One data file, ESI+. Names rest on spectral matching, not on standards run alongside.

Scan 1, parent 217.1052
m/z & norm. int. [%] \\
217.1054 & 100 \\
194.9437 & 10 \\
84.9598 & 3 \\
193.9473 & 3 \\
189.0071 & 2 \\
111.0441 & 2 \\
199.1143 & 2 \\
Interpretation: Unknown. RT = 405 s

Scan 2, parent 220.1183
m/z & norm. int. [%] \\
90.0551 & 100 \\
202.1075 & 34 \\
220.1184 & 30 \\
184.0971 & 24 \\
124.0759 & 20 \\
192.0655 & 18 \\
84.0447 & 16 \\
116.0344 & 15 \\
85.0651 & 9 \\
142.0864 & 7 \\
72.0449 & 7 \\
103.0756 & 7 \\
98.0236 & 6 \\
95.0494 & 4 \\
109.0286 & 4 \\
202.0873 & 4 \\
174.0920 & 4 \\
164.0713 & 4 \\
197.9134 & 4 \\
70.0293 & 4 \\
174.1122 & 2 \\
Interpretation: Neutral formula C9H17NO5 ([M+H]+); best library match pantothenic acid, SMILES CC(C)(CO)C(O)C(=O)NCCC(=O)O. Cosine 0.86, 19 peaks. RT = 416 s.
Assigned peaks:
- 220.1184 precursor
- 202.1075 C9H16NO4+ (H2O lost)
- 184.0971 C9H14NO3+ (2 H2O lost)
- 174.1122 C8H16NO3+ (CH2O2 lost)
- 142.0864 C7H12NO2+ (C2H6O3 lost)
- 124.0759 C7H10NO+ (C2H8O4 lost)
- 116.0344 C4H6NO3+
- 103.0756 C5H11O2+
- 98.0236 C4H4NO2+
- 95.0494 C6H7O+
- 90.0551 C3H8NO2+
- 85.0651 C5H9O+
- 72.0449 C3H6NO+
- 70.0293 C3H4NO+

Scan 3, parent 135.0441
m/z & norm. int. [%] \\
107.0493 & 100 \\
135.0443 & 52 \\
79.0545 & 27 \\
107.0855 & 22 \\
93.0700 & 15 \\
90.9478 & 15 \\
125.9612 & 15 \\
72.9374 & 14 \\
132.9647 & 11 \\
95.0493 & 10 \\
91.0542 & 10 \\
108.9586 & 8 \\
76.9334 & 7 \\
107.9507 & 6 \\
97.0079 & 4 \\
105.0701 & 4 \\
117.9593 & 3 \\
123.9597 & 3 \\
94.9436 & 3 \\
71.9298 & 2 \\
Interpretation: Ion formula C8H7O2+; adduct and structure open. (p = 1.00). RT = 431 s.
Assigned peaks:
- 135.0443 precursor
- 107.0493 C7H7O+ (CO lost)
- 91.0542 C7H7+ (CO2 lost)
- 79.0545 C6H7+ (C2O2 lost)
Ranked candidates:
- 0.09 Mandelic acid, O=C(O)C(O)c1ccccc1 as [M+H-H2O]+
- 0.05 Phenoxyacetic acid, O=C(O)COc1ccccc1 as [M+H-H2O]+
- 0.04 4-hydroxyphenylacetic acid, O=C(O)Cc1ccc(O)cc1 as [M+H-H2O]+
- 0.04 2-Coumaranone, O=C1Cc2ccccc2O1 as [M+H]+
- 0.03 3-Hydroxyphenylacetic acid, O=C(O)Cc1cccc(O)c1 as [M+H-H2O]+
- 0.75 something else

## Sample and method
Instrument: Q Exactive
Sample metadata: run type: pooled QC; method: Scherzo column, positive ESI, Q Exactive
Project: Tomato Endophyte Positive Mode
